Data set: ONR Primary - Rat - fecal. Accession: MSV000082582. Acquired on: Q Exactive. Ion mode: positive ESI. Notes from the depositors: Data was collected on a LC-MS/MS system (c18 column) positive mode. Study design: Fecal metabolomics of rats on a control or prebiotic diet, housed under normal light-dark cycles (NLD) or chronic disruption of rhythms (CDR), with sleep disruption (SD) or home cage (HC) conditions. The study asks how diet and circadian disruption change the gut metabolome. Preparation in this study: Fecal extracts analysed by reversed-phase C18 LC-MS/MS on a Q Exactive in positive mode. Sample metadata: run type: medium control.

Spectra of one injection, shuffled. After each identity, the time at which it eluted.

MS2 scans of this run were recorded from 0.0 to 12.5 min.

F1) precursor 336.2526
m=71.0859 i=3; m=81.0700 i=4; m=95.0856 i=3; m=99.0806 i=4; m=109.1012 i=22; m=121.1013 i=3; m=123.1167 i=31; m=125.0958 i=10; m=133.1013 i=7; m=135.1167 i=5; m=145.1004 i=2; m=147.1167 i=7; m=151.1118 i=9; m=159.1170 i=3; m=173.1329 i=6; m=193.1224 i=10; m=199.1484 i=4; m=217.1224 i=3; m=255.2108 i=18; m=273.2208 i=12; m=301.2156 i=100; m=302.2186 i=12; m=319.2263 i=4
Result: Likely formula C20H30O3 ([M+NH4]+, ion C20H34NO3+). It comes off at 6.6 min.
Assigned peaks: m/z 319.2263 C20H31O3+ (NH3 lost); m/z 301.2156 C20H29O2+ (H2O + NH3 lost); m/z 273.2208 C19H29O+ (CH5NO2 lost); m/z 255.2108 C19H27+ (CH7NO3 lost); m/z 193.1224 C12H17O2+ (C8H17NO lost); m/z 173.1329 C13H17+ (C7H17NO3 lost); m/z 151.1118 C10H15O+ (C10H19NO2 lost); m/z 147.1167 C11H15+ (C9H19NO3 lost); m/z 135.1167 C10H15+; m/z 133.1013 C10H13+; m/z 125.0958 C8H13O+; m/z 123.1167 C9H15+; m/z 109.1012 C8H13+; m/z 81.0700 C6H9+

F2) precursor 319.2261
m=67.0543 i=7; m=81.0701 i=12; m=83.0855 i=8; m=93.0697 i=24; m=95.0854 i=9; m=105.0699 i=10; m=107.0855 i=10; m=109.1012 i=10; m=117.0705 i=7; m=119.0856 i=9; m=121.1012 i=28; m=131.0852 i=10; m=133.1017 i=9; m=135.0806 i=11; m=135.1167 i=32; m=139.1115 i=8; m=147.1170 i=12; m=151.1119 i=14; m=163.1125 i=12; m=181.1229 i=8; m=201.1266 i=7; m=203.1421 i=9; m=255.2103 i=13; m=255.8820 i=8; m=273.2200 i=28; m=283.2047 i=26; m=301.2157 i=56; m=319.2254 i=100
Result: Level 3: related to the [M+H-H2O]+ ion of 12,15-dihydroxy-7-methyl-8-oxabicyclo[11.3.0]hexadeca-2,10-dien-9-one, CC1CCCC=CC2CC(O)CC2C(O)C=CC(=O)O1, with +C4H8 (+56.0626 Da). Ion formula C20H31O3+. Treat the relationship as a lead only. It comes off at 6.0 min.
Assigned peaks: m/z 319.2254 precursor; m/z 301.2157 C20H29O2+ (H2O lost); m/z 283.2047 C20H27O+ (2 H2O lost); m/z 255.2103 C19H27+ (CH2O2 + H2O lost); m/z 203.1421 C14H19O+ (C6H12O2 lost); m/z 163.1125 C11H15O+ (C9H16O2 lost); m/z 151.1119 C10H15O+ (C10H16O2 lost); m/z 147.1170 C11H15+ (C9H16O3 lost); m/z 139.1115 C9H15O+ (C11H16O2 lost); m/z 135.1167 C10H15+ (C10H16O3 lost); m/z 135.0806 C9H11O+ (C11H20O2 lost); m/z 133.1017 C10H13+ (C10H18O3 lost); m/z 131.0852 C10H11+ (C10H20O3 lost); m/z 121.1012 C9H13+ (C11H18O3 lost); m/z 119.0856 C9H11+; m/z 117.0705 C9H9+; m/z 109.1012 C8H13+; m/z 107.0855 C8H11+; m/z 105.0699 C8H9+; m/z 95.0854 C7H11+; m/z 93.0697 C7H9+; m/z 83.0855 C6H11+; m/z 81.0701 C6H9+; m/z 67.0543 C5H7+

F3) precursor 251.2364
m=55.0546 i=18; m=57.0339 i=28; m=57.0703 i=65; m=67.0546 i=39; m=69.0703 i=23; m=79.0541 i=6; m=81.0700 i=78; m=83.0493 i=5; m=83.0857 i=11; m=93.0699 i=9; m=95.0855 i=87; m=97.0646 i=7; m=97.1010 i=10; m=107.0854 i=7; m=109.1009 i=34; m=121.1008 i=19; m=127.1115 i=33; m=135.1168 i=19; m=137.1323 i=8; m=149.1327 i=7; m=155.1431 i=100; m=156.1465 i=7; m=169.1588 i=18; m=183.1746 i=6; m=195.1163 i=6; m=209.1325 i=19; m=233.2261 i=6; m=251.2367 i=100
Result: Composition C17H31O+; not identified further. It comes off at 6.8 min.
Assigned peaks: m/z 251.2367 precursor; m/z 233.2261 C17H29+ (H2O lost); m/z 183.1746 C12H23O+ (C5H8 lost); m/z 169.1588 C11H21O+ (C6H10 lost); m/z 155.1431 C10H19O+ (C7H12 lost); m/z 149.1327 C11H17+ (C6H14O lost); m/z 137.1323 C10H17+ (C7H14O lost); m/z 135.1168 C10H15+ (C7H16O lost); m/z 127.1115 C8H15O+ (C9H16 lost); m/z 121.1008 C9H13+ (C8H18O lost); m/z 109.1009 C8H13+ (C9H18O lost); m/z 107.0854 C8H11+ (C9H20O lost); m/z 97.1010 C7H13+ (C10H18O lost); m/z 97.0646 C6H9O+ (C11H22 lost); m/z 95.0855 C7H11+ (C10H20O lost); m/z 93.0699 C7H9+ (C10H22O lost); m/z 83.0857 C6H11+ (C11H20O lost); m/z 83.0493 C5H7O+ (C12H24 lost); m/z 81.0700 C6H9+ (C11H22O lost); m/z 79.0541 C6H7+ (C11H24O lost); m/z 69.0703 C5H9+ (C12H22O lost); m/z 67.0546 C5H7+ (C12H24O lost); m/z 57.0703 C4H9+ (C13H22O lost); m/z 57.0339 C3H5O+ (C14H26 lost); m/z 55.0546 C4H7+ (C13H24O lost)

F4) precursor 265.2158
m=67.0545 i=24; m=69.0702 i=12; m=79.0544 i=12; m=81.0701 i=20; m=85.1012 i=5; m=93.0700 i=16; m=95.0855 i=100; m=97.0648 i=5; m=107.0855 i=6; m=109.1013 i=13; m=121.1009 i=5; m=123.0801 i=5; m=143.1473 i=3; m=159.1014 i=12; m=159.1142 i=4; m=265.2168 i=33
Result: Composition C17H29O2+; not identified further. It comes off at 6.9 min.
Assigned peaks: m/z 265.2168 precursor; m/z 123.0801 C8H11O+ (C9H18O lost); m/z 121.1009 C9H13+ (C8H16O2 lost); m/z 109.1013 C8H13+ (C9H16O2 lost); m/z 107.0855 C8H11+ (C9H18O2 lost); m/z 97.0648 C6H9O+ (C11H20O lost); m/z 95.0855 C7H11+ (C10H18O2 lost); m/z 93.0700 C7H9+ (C10H20O2 lost); m/z 85.1012 C6H13+ (C11H16O2 lost); m/z 81.0701 C6H9+ (C11H20O2 lost); m/z 79.0544 C6H7+ (C11H22O2 lost); m/z 69.0702 C5H9+ (C12H20O2 lost); m/z 67.0545 C5H7+ (C12H22O2 lost)

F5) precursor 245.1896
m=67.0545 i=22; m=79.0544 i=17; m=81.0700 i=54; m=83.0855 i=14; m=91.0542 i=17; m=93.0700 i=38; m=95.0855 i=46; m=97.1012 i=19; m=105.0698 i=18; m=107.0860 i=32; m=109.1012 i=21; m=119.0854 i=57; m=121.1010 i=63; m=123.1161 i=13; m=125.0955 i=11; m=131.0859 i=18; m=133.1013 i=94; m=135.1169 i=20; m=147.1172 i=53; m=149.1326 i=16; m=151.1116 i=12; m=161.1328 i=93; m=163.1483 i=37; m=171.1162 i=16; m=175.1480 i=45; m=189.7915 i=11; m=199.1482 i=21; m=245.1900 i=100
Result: Composition C17H25O+; not identified further. It comes off at 6.3 min.
Assigned peaks: m/z 245.1900 precursor; m/z 199.1482 C15H19+ (C2H6O lost); m/z 175.1480 C13H19+ (C4H6O lost); m/z 171.1162 C13H15+ (C4H10O lost); m/z 163.1483 C12H19+ (C5H6O lost); m/z 161.1328 C12H17+ (C5H8O lost); m/z 151.1116 C10H15O+ (C7H10 lost); m/z 149.1326 C11H17+ (C6H8O lost); m/z 147.1172 C11H15+ (C6H10O lost); m/z 135.1169 C10H15+ (C7H10O lost); m/z 133.1013 C10H13+ (C7H12O lost); m/z 131.0859 C10H11+ (C7H14O lost); m/z 125.0955 C8H13O+ (C9H12 lost); m/z 123.1161 C9H15+ (C8H10O lost); m/z 121.1010 C9H13+ (C8H12O lost); m/z 119.0854 C9H11+ (C8H14O lost); m/z 109.1012 C8H13+ (C9H12O lost); m/z 107.0860 C8H11+ (C9H14O lost); m/z 105.0698 C8H9+ (C9H16O lost); m/z 97.1012 C7H13+ (C10H12O lost); m/z 95.0855 C7H11+ (C10H14O lost); m/z 93.0700 C7H9+ (C10H16O lost); m/z 91.0542 C7H7+ (C10H18O lost); m/z 83.0855 C6H11+ (C11H14O lost); m/z 81.0700 C6H9+ (C11H16O lost); m/z 79.0544 C6H7+ (C11H18O lost); m/z 67.0545 C5H7+ (C12H18O lost)

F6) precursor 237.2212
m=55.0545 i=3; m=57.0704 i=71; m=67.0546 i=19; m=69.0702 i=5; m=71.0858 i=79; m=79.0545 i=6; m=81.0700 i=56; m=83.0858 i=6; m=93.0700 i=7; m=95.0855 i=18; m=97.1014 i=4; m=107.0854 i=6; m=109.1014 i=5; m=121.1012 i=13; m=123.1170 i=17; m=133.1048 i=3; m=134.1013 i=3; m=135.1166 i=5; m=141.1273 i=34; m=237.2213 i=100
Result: Composition C16H29O+; not identified further. It comes off at 7.2 min.
Assigned peaks: m/z 237.2213 precursor; m/z 141.1273 C9H17O+ (C7H12 lost); m/z 135.1166 C10H15+ (C6H14O lost); m/z 123.1170 C9H15+ (C7H14O lost); m/z 121.1012 C9H13+ (C7H16O lost); m/z 109.1014 C8H13+ (C8H16O lost); m/z 107.0854 C8H11+ (C8H18O lost); m/z 97.1014 C7H13+ (C9H16O lost); m/z 95.0855 C7H11+ (C9H18O lost); m/z 93.0700 C7H9+ (C9H20O lost); m/z 83.0858 C6H11+ (C10H18O lost); m/z 81.0700 C6H9+ (C10H20O lost); m/z 79.0545 C6H7+ (C10H22O lost); m/z 71.0858 C5H11+ (C11H18O lost); m/z 69.0702 C5H9+ (C11H20O lost); m/z 67.0546 C5H7+ (C11H22O lost); m/z 57.0704 C4H9+ (C12H20O lost)

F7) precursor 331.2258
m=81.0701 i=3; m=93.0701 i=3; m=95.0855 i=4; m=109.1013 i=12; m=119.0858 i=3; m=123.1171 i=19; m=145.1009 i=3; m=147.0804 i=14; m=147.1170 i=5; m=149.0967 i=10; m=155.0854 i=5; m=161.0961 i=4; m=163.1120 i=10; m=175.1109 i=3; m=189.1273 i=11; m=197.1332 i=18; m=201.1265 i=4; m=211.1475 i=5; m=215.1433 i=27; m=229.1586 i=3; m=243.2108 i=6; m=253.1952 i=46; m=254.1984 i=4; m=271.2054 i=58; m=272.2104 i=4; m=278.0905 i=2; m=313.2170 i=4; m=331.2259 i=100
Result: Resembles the [M+H-H2O]+ spectrum of 7-hydroxy-1,4a-dimethyl-9-oxo-7-propan-2-yl-2,3,4,4b,5,6,10,10a-octahydrophenanthrene-1-carboxylic acid (CC(C)C1(O)C=C2C(=O)CC3C(C)(C(=O)O)CCCC3(C)C2CC1, m/z 317.2111); the precursor differs by +CH2. That gives C21H31O3+. Likely change: one more CH2 (methylated form or homolog). Treat the relationship as a lead only. It comes off at 7.2 min.
Assigned peaks: m/z 331.2259 precursor; m/z 313.2170 C21H29O2+ (H2O lost); m/z 271.2054 C19H27O+ (C2H4O2 lost); m/z 253.1952 C19H25+ (C2H6O3 lost); m/z 243.2108 C18H27+ (C3H4O3 lost); m/z 229.1586 C16H21O+ (C5H10O2 lost); m/z 215.1433 C15H19O+ (C6H12O2 lost); m/z 211.1475 C16H19+ (C5H12O3 lost); m/z 201.1265 C14H17O+ (C7H14O2 lost); m/z 197.1332 C15H17+ (C6H14O3 lost); m/z 189.1273 C13H17O+ (C8H14O2 lost); m/z 175.1109 C12H15O+ (C9H16O2 lost); m/z 163.1120 C11H15O+ (C10H16O2 lost); m/z 161.0961 C11H13O+ (C10H18O2 lost); m/z 149.0967 C10H13O+ (C11H18O2 lost); m/z 147.1170 C11H15+ (C10H16O3 lost); m/z 147.0804 C10H11O+ (C11H20O2 lost); m/z 145.1009 C11H13+ (C10H18O3 lost); m/z 123.1171 C9H15+; m/z 119.0858 C9H11+; m/z 109.1013 C8H13+; m/z 95.0855 C7H11+; m/z 93.0701 C7H9+; m/z 81.0701 C6H9+

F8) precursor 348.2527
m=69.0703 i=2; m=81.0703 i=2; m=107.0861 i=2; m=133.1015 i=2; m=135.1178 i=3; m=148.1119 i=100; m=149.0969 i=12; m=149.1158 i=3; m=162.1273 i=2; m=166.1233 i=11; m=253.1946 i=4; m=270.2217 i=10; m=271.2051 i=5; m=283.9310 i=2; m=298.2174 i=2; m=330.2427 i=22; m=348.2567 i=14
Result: Composition C21H34NO3+; not identified further. It comes off at 6.2 min.
Assigned peaks: m/z 348.2567 precursor; m/z 330.2427 C21H32NO2+ (H2O lost); m/z 271.2051 C19H27O+ (C2H7NO2 lost); m/z 270.2217 C19H28N+ (C2H6O3 lost); m/z 166.1233 C10H16NO+ (C11H18O2 lost); m/z 149.0969 C10H13O+ (C11H21NO2 lost); m/z 148.1119 C10H14N+

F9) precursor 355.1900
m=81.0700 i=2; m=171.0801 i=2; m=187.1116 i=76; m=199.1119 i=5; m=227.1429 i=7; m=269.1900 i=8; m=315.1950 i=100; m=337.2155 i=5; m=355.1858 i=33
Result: Ion formula probably C22H27O4+. It comes off at 6.1 min.
Assigned peaks: m/z 269.1900 C19H25O+ (C3H2O3 lost); m/z 227.1429 C16H19O+ (C6H8O3 lost); m/z 199.1119 C14H15O+ (C8H12O3 lost); m/z 187.1116 C13H15O+ (C9H12O3 lost)

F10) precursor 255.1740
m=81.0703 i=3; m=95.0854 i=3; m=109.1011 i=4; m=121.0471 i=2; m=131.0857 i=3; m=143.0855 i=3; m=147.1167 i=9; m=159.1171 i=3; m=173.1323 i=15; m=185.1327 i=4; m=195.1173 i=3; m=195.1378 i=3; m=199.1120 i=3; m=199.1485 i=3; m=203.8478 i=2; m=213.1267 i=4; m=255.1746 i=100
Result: Composition C18H23O+; not identified further. It comes off at 7.1 min.
Assigned peaks: m/z 255.1746 precursor; m/z 213.1267 C15H17O+ (C3H6 lost); m/z 199.1485 C15H19+ (C3H4O lost); m/z 199.1120 C14H15O+ (C4H8 lost); m/z 195.1173 C15H15+ (C3H8O lost); m/z 185.1327 C14H17+ (C4H6O lost); m/z 173.1323 C13H17+ (C5H6O lost); m/z 159.1171 C12H15+ (C6H8O lost); m/z 147.1167 C11H15+ (C7H8O lost); m/z 143.0855 C11H11+ (C7H12O lost); m/z 131.0857 C10H11+ (C8H12O lost); m/z 109.1011 C8H13+ (C10H10O lost); m/z 95.0854 C7H11+ (C11H12O lost); m/z 81.0703 C6H9+ (C12H14O lost)

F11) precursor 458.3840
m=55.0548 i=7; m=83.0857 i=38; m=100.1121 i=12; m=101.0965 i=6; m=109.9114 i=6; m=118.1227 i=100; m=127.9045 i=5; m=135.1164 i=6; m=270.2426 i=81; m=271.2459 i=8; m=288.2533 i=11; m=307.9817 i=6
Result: Likely formula C26H51NO5 ([M+H]+, ion C26H52NO5+). Likely class: Fatty Acyls. It comes off at 7.4 min.
Assigned peaks: m/z 288.2533 C16H34NO3+ (C10H18O2 lost); m/z 270.2426 C16H32NO2+ (C10H20O3 lost); m/z 135.1164 C10H15+; m/z 118.1227 C6H16NO+; m/z 101.0965 C6H13O+; m/z 100.1121 C6H14N+; m/z 83.0857 C6H11+; m/z 55.0548 C4H7+

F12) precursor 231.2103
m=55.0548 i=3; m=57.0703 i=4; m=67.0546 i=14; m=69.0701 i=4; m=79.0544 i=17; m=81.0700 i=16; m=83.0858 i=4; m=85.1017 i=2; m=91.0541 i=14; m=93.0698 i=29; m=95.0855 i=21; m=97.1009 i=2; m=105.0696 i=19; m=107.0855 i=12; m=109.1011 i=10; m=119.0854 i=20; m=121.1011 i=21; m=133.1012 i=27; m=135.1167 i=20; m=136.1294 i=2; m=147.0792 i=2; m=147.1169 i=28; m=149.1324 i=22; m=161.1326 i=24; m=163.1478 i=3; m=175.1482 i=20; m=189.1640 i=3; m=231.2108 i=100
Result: Composition C17H27+; not identified further. It comes off at 6.6 min.
Assigned peaks: m/z 231.2108 precursor; m/z 189.1640 C14H21+ (C3H6 lost); m/z 175.1482 C13H19+ (C4H8 lost); m/z 163.1478 C12H19+ (C5H8 lost); m/z 161.1326 C12H17+ (C5H10 lost); m/z 149.1324 C11H17+ (C6H10 lost); m/z 147.1169 C11H15+ (C6H12 lost); m/z 135.1167 C10H15+ (C7H12 lost); m/z 133.1012 C10H13+ (C7H14 lost); m/z 121.1011 C9H13+ (C8H14 lost); m/z 119.0854 C9H11+ (C8H16 lost); m/z 109.1011 C8H13+ (C9H14 lost); m/z 107.0855 C8H11+ (C9H16 lost); m/z 105.0696 C8H9+ (C9H18 lost); m/z 97.1009 C7H13+ (C10H14 lost); m/z 95.0855 C7H11+ (C10H16 lost); m/z 93.0698 C7H9+ (C10H18 lost); m/z 91.0541 C7H7+ (C10H20 lost); m/z 85.1017 C6H13+ (C11H14 lost); m/z 83.0858 C6H11+ (C11H16 lost); m/z 81.0700 C6H9+ (C11H18 lost); m/z 79.0544 C6H7+ (C11H20 lost); m/z 69.0701 C5H9+ (C12H18 lost); m/z 67.0546 C5H7+ (C12H20 lost); m/z 57.0703 C4H9+ (C13H18 lost); m/z 55.0548 C4H7+ (C13H20 lost)

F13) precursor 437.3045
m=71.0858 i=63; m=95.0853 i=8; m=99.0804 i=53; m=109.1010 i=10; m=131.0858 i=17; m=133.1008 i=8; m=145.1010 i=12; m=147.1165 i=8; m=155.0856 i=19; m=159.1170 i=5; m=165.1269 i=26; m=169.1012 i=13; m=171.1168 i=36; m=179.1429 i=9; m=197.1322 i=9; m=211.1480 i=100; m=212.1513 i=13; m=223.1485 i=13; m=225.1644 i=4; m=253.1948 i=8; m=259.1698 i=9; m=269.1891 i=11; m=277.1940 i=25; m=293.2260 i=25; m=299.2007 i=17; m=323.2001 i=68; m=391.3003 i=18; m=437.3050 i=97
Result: Ion formula probably C29H41O3+. It comes off at 6.3 min.
Assigned peaks: m/z 437.3050 precursor; m/z 391.3003 C28H39O+ (CH2O2 lost); m/z 323.2001 C22H27O2+ (C7H14O lost); m/z 299.2007 C20H27O2+ (C9H14O lost); m/z 293.2260 C22H29+ (C7H12O3 lost); m/z 277.1940 C21H25+ (C8H16O3 lost); m/z 269.1891 C19H25O+ (C10H16O2 lost); m/z 259.1698 C17H23O2+ (C12H18O lost); m/z 253.1948 C19H25+ (C10H16O3 lost); m/z 225.1644 C17H21+; m/z 223.1485 C17H19+; m/z 211.1480 C16H19+; m/z 197.1322 C15H17+; m/z 179.1429 C12H19O+; m/z 171.1168 C13H15+; m/z 169.1012 C13H13+; m/z 165.1269 C11H17O+; m/z 159.1170 C12H15+; m/z 155.0856 C12H11+; m/z 147.1165 C11H15+; m/z 145.1010 C11H13+; m/z 133.1008 C10H13+; m/z 131.0858 C10H11+; m/z 109.1010 C8H13+; m/z 99.0804 C6H11O+; m/z 95.0853 C7H11+; m/z 71.0858 C5H11+

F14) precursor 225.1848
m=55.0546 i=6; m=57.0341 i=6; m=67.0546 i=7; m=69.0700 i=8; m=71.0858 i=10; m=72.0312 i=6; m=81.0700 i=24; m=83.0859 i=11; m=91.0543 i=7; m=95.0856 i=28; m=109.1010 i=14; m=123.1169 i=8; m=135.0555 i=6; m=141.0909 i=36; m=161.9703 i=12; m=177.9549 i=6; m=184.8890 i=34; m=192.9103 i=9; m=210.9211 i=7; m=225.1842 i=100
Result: Composition C14H25O2+; not identified further. It comes off at 6.8 min.
Assigned peaks: m/z 225.1842 precursor; m/z 141.0909 C8H13O2+ (C6H12 lost); m/z 123.1169 C9H15+ (C5H10O2 lost); m/z 109.1010 C8H13+ (C6H12O2 lost); m/z 95.0856 C7H11+ (C7H14O2 lost); m/z 91.0543 C7H7+ (C7H18O2 lost); m/z 83.0859 C6H11+ (C8H14O2 lost); m/z 81.0700 C6H9+ (C8H16O2 lost); m/z 71.0858 C5H11+ (C9H14O2 lost); m/z 69.0700 C5H9+ (C9H16O2 lost); m/z 67.0546 C5H7+ (C9H18O2 lost); m/z 57.0341 C3H5O+ (C11H20O lost); m/z 55.0546 C4H7+ (C10H18O2 lost)

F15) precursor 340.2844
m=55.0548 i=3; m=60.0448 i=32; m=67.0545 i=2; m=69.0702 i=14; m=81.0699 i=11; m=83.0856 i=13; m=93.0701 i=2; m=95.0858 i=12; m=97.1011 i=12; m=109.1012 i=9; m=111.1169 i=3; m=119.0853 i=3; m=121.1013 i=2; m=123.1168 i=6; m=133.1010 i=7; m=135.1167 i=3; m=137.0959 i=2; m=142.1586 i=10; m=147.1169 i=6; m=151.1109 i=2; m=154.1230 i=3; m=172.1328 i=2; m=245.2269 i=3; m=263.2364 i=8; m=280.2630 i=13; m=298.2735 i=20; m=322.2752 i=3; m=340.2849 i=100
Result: Composition C20H38NO3+; not identified further. It comes off at 7.2 min.
Assigned peaks: m/z 340.2849 precursor; m/z 298.2735 C18H36NO2+ (C2H2O lost); m/z 280.2630 C18H34NO+ (C2H4O2 lost); m/z 263.2364 C18H31O+ (C2H7NO2 lost); m/z 245.2269 C18H29+ (C2H9NO3 lost); m/z 172.1328 C9H18NO2+ (C11H20O lost); m/z 154.1230 C9H16NO+ (C11H22O2 lost); m/z 151.1109 C10H15O+ (C10H23NO2 lost); m/z 147.1169 C11H15+ (C9H23NO3 lost); m/z 142.1586 C9H20N+ (C11H18O3 lost); m/z 137.0959 C9H13O+; m/z 135.1167 C10H15+; m/z 133.1010 C10H13+; m/z 123.1168 C9H15+; m/z 121.1013 C9H13+; m/z 119.0853 C9H11+; m/z 111.1169 C8H15+; m/z 109.1012 C8H13+; m/z 97.1011 C7H13+; m/z 95.0858 C7H11+; m/z 93.0701 C7H9+; m/z 83.0856 C6H11+; m/z 81.0699 C6H9+; m/z 69.0702 C5H9+; m/z 67.0545 C5H7+; m/z 60.0448 C2H6NO+; m/z 55.0548 C4H7+

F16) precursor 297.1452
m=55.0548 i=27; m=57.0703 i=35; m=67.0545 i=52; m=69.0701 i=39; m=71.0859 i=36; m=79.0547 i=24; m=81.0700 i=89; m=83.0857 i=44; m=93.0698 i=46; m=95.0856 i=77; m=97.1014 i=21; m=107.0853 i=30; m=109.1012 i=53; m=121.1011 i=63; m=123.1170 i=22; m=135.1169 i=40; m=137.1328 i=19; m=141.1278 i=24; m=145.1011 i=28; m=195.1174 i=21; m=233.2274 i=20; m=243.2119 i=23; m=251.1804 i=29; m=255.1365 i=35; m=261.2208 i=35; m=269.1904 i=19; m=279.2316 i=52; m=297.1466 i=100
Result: Composition C17H22NaO3+; not identified further. Another ion of the same compound would help confirm this. It comes off at 6.1 min.
Assigned peaks: m/z 297.1466 precursor; m/z 195.1174 C15H15+ (C2H7NaO3 lost); m/z 145.1011 C11H13+ (C6H9NaO3 lost); m/z 141.1278 C9H17O+ (C8H5NaO2 lost); m/z 137.1328 C10H17+ (C7H5NaO3 lost); m/z 135.1169 C10H15+ (C7H7NaO3 lost); m/z 123.1170 C9H15+ (C8H7NaO3 lost); m/z 121.1011 C9H13+ (C8H9NaO3 lost); m/z 109.1012 C8H13+ (C9H9NaO3 lost); m/z 107.0853 C8H11+ (C9H11NaO3 lost); m/z 97.1014 C7H13+; m/z 95.0856 C7H11+; m/z 93.0698 C7H9+; m/z 83.0857 C6H11+; m/z 81.0700 C6H9+; m/z 79.0547 C6H7+; m/z 71.0859 C5H11+; m/z 69.0701 C5H9+; m/z 67.0545 C5H7+; m/z 57.0703 C4H9+; m/z 55.0548 C4H7+

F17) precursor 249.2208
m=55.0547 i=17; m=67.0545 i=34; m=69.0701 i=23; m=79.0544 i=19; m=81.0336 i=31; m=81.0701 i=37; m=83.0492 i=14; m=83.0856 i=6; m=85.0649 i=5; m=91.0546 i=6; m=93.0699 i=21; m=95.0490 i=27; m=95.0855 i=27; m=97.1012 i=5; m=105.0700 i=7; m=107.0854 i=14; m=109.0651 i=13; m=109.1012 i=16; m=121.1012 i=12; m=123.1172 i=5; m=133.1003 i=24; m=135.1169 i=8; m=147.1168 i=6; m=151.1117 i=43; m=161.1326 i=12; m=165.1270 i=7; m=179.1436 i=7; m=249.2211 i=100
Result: Composition C17H29O+; not identified further. It comes off at 6.6 min.
Assigned peaks: m/z 249.2211 precursor; m/z 179.1436 C12H19O+ (C5H10 lost); m/z 165.1270 C11H17O+ (C6H12 lost); m/z 161.1326 C12H17+ (C5H12O lost); m/z 151.1117 C10H15O+ (C7H14 lost); m/z 147.1168 C11H15+ (C6H14O lost); m/z 135.1169 C10H15+ (C7H14O lost); m/z 133.1003 C10H13+ (C7H16O lost); m/z 123.1172 C9H15+ (C8H14O lost); m/z 121.1012 C9H13+ (C8H16O lost); m/z 109.1012 C8H13+ (C9H16O lost); m/z 109.0651 C7H9O+ (C10H20 lost); m/z 107.0854 C8H11+ (C9H18O lost); m/z 105.0700 C8H9+ (C9H20O lost); m/z 97.1012 C7H13+ (C10H16O lost); m/z 95.0855 C7H11+ (C10H18O lost); m/z 95.0490 C6H7O+ (C11H22 lost); m/z 93.0699 C7H9+ (C10H20O lost); m/z 91.0546 C7H7+ (C10H22O lost); m/z 85.0649 C5H9O+ (C12H20 lost); m/z 83.0856 C6H11+ (C11H18O lost); m/z 83.0492 C5H7O+ (C12H22 lost); m/z 81.0701 C6H9+ (C11H20O lost); m/z 81.0336 C5H5O+ (C12H24 lost); m/z 79.0544 C6H7+ (C11H22O lost); m/z 69.0701 C5H9+ (C12H20O lost); m/z 67.0545 C5H7+ (C12H22O lost); m/z 55.0547 C4H7+ (C13H22O lost)

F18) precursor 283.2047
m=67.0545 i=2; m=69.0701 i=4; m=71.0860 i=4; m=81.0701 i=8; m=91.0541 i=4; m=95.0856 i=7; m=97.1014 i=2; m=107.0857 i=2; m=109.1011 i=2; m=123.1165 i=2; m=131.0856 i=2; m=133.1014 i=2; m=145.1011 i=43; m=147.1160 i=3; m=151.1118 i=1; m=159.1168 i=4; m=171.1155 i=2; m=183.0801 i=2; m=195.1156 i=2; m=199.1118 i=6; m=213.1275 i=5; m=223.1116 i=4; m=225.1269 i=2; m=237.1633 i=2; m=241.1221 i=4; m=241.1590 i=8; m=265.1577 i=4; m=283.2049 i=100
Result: Composition C20H27O+; not identified further. It comes off at 6.0 min.
Assigned peaks: m/z 283.2049 precursor; m/z 241.1590 C17H21O+ (C3H6 lost); m/z 225.1269 C16H17O+ (C4H10 lost); m/z 213.1275 C15H17O+ (C5H10 lost); m/z 199.1118 C14H15O+ (C6H12 lost); m/z 183.0801 C13H11O+ (C7H16 lost); m/z 159.1168 C12H15+ (C8H12O lost); m/z 147.1160 C11H15+ (C9H12O lost); m/z 145.1011 C11H13+ (C9H14O lost); m/z 131.0856 C10H11+ (C10H16O lost); m/z 109.1011 C8H13+ (C12H14O lost); m/z 95.0856 C7H11+ (C13H16O lost); m/z 91.0541 C7H7+ (C13H20O lost); m/z 81.0701 C6H9+; m/z 71.0860 C5H11+; m/z 69.0701 C5H9+; m/z 67.0545 C5H7+
Chance of each structure for C20H28O2 [M+H-H2O]+: 0.13 CC(C)(O)c1ccc2c(c1)CCC1C(C)(C=O)CCCC21C; 0.07 dehydroabietic acid, CC(C)c1ccc2c(c1)CCC1C(C)(C(=O)O)CCCC21C; 0.03 CC(C)(O)c1ccc2c(c1)CCC1C(C)(C)C(=O)CCC21C; 0.77 none of these

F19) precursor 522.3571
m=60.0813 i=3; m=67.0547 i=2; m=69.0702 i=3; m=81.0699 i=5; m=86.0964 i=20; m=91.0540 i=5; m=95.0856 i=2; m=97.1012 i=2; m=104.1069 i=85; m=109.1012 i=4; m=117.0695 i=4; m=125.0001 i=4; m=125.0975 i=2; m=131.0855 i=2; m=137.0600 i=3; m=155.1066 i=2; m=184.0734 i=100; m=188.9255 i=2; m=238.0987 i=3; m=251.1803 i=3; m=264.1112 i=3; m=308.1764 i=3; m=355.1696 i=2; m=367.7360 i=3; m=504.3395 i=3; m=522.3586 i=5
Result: Composition C26H53NO7P+; not identified further. Likely class: Glycerophospholipids. It comes off at 6.4 min.
Assigned peaks: m/z 522.3586 precursor; m/z 184.0734 C5H15NO4P+; m/z 125.0001 C2H6O4P+; m/z 117.0695 C9H9+; m/z 109.1012 C8H13+; m/z 104.1069 C5H14NO+; m/z 91.0540 C7H7+; m/z 86.0964 C5H12N+; m/z 81.0699 C6H9+
